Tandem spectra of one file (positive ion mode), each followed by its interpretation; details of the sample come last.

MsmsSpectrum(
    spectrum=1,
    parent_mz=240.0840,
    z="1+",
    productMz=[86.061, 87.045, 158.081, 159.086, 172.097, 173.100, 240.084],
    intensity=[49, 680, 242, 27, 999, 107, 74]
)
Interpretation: Likely formula C9H15NO5 ([M+Na]+, ion C9H15NNaO5+). Class: Carboxylic acids and derivatives. This ion alone may not settle the call. (p = 0.91). Observed at 423 s.
Annotated peaks: m/z 86.061 C4H8NO+ (loss of C5H7NaO4); m/z 87.045 C4H7O2+ (loss of C5H8NNaO3); m/z 158.081 C7H12NO3+ (loss of C2H3NaO2); m/z 172.097 C8H14NO3+ (loss of CHNaO2); m/z 240.084 C9H15NNaO5+ (precursor)

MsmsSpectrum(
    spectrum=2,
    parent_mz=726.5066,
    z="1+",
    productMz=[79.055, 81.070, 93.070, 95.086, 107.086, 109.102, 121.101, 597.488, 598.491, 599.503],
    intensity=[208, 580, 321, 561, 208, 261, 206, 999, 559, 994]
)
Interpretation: Composition C38H74NNaO8P+; not identified further. This ion alone may not settle the call. (p = 0.90). Observed at 425 s.
Annotated peaks: m/z 79.055 C6H7+; m/z 81.070 C6H9+; m/z 93.070 C7H9+; m/z 95.086 C7H11+; m/z 107.086 C8H11+; m/z 109.102 C8H13+; m/z 121.101 C9H13+; m/z 599.503 C37H68NaO4+ (loss of CH6NO4P)

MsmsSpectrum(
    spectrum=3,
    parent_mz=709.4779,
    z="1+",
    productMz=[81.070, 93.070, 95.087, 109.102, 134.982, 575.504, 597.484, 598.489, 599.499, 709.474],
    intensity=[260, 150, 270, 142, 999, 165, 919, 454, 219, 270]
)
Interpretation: Likely formula C38H71O8P ([M+Na]+, ion C38H71NaO8P+). Class: Glycerophospholipids. (p = 0.94). Observed at 427 s.
Ranked candidates for C38H71O8P [M+Na]+: CCCCCC=CCC=CCCCCCCCC(=O)OC(COC(=O)CCCCCCCCCCCCCCC)COP(=O)(O)OC: 0.30; CCCCCC=CCC=CCCCCCCCC(=O)OCC(COP(=O)(O)OC)OC(=O)CCCCCCCCCCCCCCC (in silico): 0.05; CCCCCCC=CCC=CCCCCCCCC(=O)OC(COC(=O)CCCCCCCCCCCCCC)COP(=O)(O)OC: 0.04; CCCCCC=CCC=CCCCCCCCCCC(=O)OC(COC(=O)CCCCCCCCCCCCC)COP(=O)(O)OC: 0.03; not listed: 0.58
Annotated peaks: m/z 81.070 C6H9+; m/z 93.070 C7H9+; m/z 109.102 C8H13+; m/z 134.982 CH5NaO4P+; m/z 709.474 C38H71NaO8P+ (precursor)

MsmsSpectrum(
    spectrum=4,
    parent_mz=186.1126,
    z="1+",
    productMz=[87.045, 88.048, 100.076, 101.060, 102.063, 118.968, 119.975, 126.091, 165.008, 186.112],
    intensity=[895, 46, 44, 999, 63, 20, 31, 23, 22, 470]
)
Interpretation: Composition C9H16NO3+; not identified further. (p = 0.99). Observed at 428 s.
Annotated peaks: m/z 87.045 C4H7O2+ (loss of C5H9NO); m/z 100.076 C5H10NO+ (loss of C4H6O2); m/z 101.060 C5H9O2+ (loss of C4H7NO); m/z 186.112 C9H16NO3+ (precursor)

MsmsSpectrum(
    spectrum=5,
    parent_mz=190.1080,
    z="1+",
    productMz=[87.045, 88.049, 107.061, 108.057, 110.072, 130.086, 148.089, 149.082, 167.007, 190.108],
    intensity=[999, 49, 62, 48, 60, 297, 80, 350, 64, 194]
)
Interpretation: Composition C8H16NO4+; not identified further. (p = 0.91). Observed at 428 s.
Annotated peaks: m/z 87.045 C4H7O2+ (loss of C4H9NO2); m/z 130.086 C6H12NO2+ (loss of C2H4O2); m/z 190.108 C8H16NO4+ (precursor)

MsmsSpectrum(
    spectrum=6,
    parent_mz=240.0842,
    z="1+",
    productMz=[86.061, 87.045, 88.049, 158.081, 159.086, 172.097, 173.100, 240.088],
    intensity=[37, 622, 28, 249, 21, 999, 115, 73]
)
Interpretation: Likely formula C9H15NO5 ([M+Na]+, ion C9H15NNaO5+). Class: Carboxylic acids and derivatives. This ion alone may not settle the call. (p = 0.92). Observed at 429 s.
Annotated peaks: m/z 87.045 C4H7O2+ (loss of C5H8NNaO3); m/z 158.081 C7H12NO3+ (loss of C2H3NaO2); m/z 172.097 C8H14NO3+ (loss of CHNaO2)

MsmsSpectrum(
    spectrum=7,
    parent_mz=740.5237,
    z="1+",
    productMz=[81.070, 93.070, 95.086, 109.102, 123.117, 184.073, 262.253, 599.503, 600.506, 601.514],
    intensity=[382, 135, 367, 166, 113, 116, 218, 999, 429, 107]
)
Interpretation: Composition C41H75NO8P+; not identified further. Class: Glycerophospholipids. (p = 1.00). Observed at 429 s.
Annotated peaks: m/z 81.070 C6H9+; m/z 93.070 C7H9+; m/z 95.086 C7H11+; m/z 109.102 C8H13+; m/z 123.117 C9H15+; m/z 184.073 C5H15NO4P+; m/z 262.253 C18H32N+; m/z 599.503 C39H67O4+ (loss of C2H8NO4P)

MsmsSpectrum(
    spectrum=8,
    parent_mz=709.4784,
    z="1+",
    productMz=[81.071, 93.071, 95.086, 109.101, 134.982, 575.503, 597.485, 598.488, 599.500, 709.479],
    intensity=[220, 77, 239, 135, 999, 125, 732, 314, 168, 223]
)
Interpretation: Likely formula C38H71O8P ([M+Na]+, ion C38H71NaO8P+). Class: Glycerophospholipids. (p = 0.95). Observed at 433 s.
Ranked candidates for C38H71O8P [M+Na]+: CCCCCC=CCC=CCCCCCCCC(=O)OC(COC(=O)CCCCCCCCCCCCCCC)COP(=O)(O)OC: 0.30; CCCCCC=CCC=CCCCCCCCC(=O)OCC(COP(=O)(O)OC)OC(=O)CCCCCCCCCCCCCCC (in silico): 0.05; CCCCCCC=CCC=CCCCCCCCC(=O)OC(COC(=O)CCCCCCCCCCCCCC)COP(=O)(O)OC: 0.04; CCCCCC=CCC=CCCCCCCCCCC(=O)OC(COC(=O)CCCCCCCCCCCCC)COP(=O)(O)OC: 0.03; not listed: 0.58
Annotated peaks: m/z 81.071 C6H9+; m/z 95.086 C7H11+; m/z 109.101 C8H13+; m/z 134.982 CH5NaO4P+; m/z 599.500 C37H68NaO4+ (loss of CH3O4P); m/z 709.479 C38H71NaO8P+ (precursor)

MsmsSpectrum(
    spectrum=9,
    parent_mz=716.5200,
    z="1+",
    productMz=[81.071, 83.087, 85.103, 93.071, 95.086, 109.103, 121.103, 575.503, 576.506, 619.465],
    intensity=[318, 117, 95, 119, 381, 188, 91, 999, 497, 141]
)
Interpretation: Lipid: PE 34:2 (C39H74NO8P, [M+H]+). Observed at 434 s.
Annotated peaks: m/z 81.071 C6H9+; m/z 95.086 C7H11+; m/z 575.503 C37H67O4+ (loss of C2H8NO4P)

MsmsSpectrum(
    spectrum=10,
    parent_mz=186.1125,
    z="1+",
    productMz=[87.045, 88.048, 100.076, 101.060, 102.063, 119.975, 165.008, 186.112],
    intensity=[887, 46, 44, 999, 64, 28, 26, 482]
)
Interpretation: Composition C9H16NO3+; not identified further. (p = 0.99). Observed at 434 s.
Annotated peaks: m/z 87.045 C4H7O2+ (loss of C5H9NO); m/z 100.076 C5H10NO+ (loss of C4H6O2); m/z 101.060 C5H9O2+ (loss of C4H7NO); m/z 186.112 C9H16NO3+ (precursor)

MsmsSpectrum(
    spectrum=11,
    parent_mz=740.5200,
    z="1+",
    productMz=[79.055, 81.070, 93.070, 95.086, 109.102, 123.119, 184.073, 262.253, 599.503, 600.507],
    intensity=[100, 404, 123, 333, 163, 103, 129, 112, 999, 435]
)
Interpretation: Composition C41H75NO8P+; not identified further. Class: Glycerophospholipids. (p = 1.00). Observed at 435 s.
Annotated peaks: m/z 79.055 C6H7+; m/z 81.070 C6H9+; m/z 93.070 C7H9+; m/z 95.086 C7H11+; m/z 109.102 C8H13+; m/z 184.073 C5H15NO4P+; m/z 262.253 C18H32N+; m/z 599.503 C39H67O4+ (loss of C2H8NO4P)

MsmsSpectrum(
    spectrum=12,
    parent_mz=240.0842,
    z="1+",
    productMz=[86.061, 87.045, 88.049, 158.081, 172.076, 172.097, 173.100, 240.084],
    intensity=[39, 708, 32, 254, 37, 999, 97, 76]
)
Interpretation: Likely formula C9H15NO5 ([M+Na]+, ion C9H15NNaO5+). Class: Carboxylic acids and derivatives. This ion alone may not settle the call. (p = 0.92). Observed at 435 s.
Annotated peaks: m/z 87.045 C4H7O2+ (loss of C5H8NNaO3); m/z 158.081 C7H12NO3+ (loss of C2H3NaO2); m/z 172.097 C8H14NO3+ (loss of CHNaO2); m/z 240.084 C9H15NNaO5+ (precursor)

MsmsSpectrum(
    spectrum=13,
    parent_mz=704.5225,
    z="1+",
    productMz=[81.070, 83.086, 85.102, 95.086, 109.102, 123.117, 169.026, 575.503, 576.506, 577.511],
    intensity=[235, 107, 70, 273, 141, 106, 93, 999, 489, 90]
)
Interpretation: Composition C38H75NO8P+; not identified further. Class: Glycerophospholipids. (p = 0.97). Observed at 436 s.
Annotated peaks: m/z 81.070 C6H9+; m/z 83.086 C6H11+; m/z 85.102 C6H13+; m/z 95.086 C7H11+; m/z 109.102 C8H13+; m/z 123.117 C9H15+; m/z 169.026 C4H10O5P+; m/z 575.503 C37H67O4+ (loss of CH8NO4P)

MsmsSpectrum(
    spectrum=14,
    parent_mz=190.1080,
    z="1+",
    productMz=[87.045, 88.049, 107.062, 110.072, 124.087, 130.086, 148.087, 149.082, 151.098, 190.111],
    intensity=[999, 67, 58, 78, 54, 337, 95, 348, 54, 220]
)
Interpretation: Composition C8H16NO4+; not identified further. (p = 0.91). Observed at 438 s.
Annotated peaks: m/z 87.045 C4H7O2+ (loss of C4H9NO2); m/z 130.086 C6H12NO2+ (loss of C2H4O2); m/z 149.082 C6H13O4+ (loss of C2H3N); m/z 151.098 C6H15O4+ (loss of C2HN)

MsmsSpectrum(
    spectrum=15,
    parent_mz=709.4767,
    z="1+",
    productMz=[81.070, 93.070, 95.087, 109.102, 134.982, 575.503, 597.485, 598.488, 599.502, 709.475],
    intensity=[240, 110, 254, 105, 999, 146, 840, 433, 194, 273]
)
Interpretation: Likely formula C38H71O8P ([M+Na]+, ion C38H71NaO8P+). Class: Glycerophospholipids. (p = 0.94). Observed at 440 s.
Ranked candidates for C38H71O8P [M+Na]+: CCCCCC=CCC=CCCCCCCCC(=O)OC(COC(=O)CCCCCCCCCCCCCCC)COP(=O)(O)OC: 0.30; CCCCCC=CCC=CCCCCCCCC(=O)OCC(COP(=O)(O)OC)OC(=O)CCCCCCCCCCCCCCC (in silico): 0.05; CCCCCCC=CCC=CCCCCCCCC(=O)OC(COC(=O)CCCCCCCCCCCCCC)COP(=O)(O)OC: 0.04; CCCCCC=CCC=CCCCCCCCCCC(=O)OC(COC(=O)CCCCCCCCCCCCC)COP(=O)(O)OC: 0.03; not listed: 0.58
Annotated peaks: m/z 81.070 C6H9+; m/z 93.070 C7H9+; m/z 109.102 C8H13+; m/z 134.982 CH5NaO4P+; m/z 599.502 C37H68NaO4+ (loss of CH3O4P); m/z 709.475 C38H71NaO8P+ (precursor)

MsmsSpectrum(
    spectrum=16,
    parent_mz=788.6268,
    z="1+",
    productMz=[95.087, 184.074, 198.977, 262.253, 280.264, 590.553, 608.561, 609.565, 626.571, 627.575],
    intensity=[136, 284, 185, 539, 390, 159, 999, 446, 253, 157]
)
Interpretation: Likely formula C44H85NO10 ([M+H]+, ion C44H86NO10+). Class: Fatty Acyls. (p = 0.98). Observed at 441 s.
Annotated peaks: m/z 184.074 C9H12O4+•; m/z 262.253 C18H32N+; m/z 280.264 C18H34NO+; m/z 590.553 C38H72NO3+ (loss of C6H14O7); m/z 608.561 C38H74NO4+ (loss of C6H12O6); m/z 626.571 C38H76NO5+ (loss of C6H10O5); m/z 627.575 C42H75O3+ (loss of C2H11NO7)

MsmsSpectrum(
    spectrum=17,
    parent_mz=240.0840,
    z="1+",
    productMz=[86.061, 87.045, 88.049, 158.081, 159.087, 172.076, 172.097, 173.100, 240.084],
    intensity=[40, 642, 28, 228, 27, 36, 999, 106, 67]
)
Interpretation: Likely formula C9H15NO5 ([M+Na]+, ion C9H15NNaO5+). Class: Carboxylic acids and derivatives. This ion alone may not settle the call. (p = 0.91). Observed at 441 s.
Annotated peaks: m/z 87.045 C4H7O2+ (loss of C5H8NNaO3); m/z 158.081 C7H12NO3+ (loss of C2H3NaO2); m/z 172.097 C8H14NO3+ (loss of CHNaO2); m/z 240.084 C9H15NNaO5+ (precursor)

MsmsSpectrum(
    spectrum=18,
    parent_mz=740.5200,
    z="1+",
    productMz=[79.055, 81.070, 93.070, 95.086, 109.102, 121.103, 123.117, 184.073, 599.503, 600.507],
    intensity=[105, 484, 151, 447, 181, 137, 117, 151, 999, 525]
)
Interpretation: Composition C41H75NO8P+; not identified further. Class: Glycerophospholipids. (p = 1.00). Observed at 441 s.
Annotated peaks: m/z 79.055 C6H7+; m/z 81.070 C6H9+; m/z 93.070 C7H9+; m/z 95.086 C7H11+; m/z 109.102 C8H13+; m/z 123.117 C9H15+; m/z 184.073 C5H15NO4P+; m/z 599.503 C39H67O4+ (loss of C2H8NO4P)

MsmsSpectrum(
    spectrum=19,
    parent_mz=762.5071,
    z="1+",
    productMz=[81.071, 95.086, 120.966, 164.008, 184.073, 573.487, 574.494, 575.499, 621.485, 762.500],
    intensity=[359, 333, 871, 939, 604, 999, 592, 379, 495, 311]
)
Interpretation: The ion is best explained as C43H73NO8P+. Observed at 442 s.
Annotated peaks: m/z 95.086 C7H11+; m/z 184.073 C5H15NO4P+; m/z 573.487 C37H65O4+ (loss of C6H8NO4P); m/z 574.494 C37H66O4+•; m/z 762.500 C43H73NO8P+ (precursor)

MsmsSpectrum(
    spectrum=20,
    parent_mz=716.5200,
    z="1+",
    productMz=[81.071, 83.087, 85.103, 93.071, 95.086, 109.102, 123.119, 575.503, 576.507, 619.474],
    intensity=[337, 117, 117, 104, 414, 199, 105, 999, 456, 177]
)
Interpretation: PE 34:2, C39H74NO8P, [M+H]+; phosphatidylethanolamine by its class-specific fragments. Observed at 442 s.
Annotated peaks: m/z 81.071 C6H9+; m/z 95.086 C7H11+; m/z 109.102 C8H13+; m/z 575.503 C37H67O4+ (loss of C2H8NO4P)

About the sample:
Source: Zea mays
Acquired on: Q-Exactive
Sample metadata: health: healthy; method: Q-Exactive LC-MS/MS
Study: 3D-Maize I
Repository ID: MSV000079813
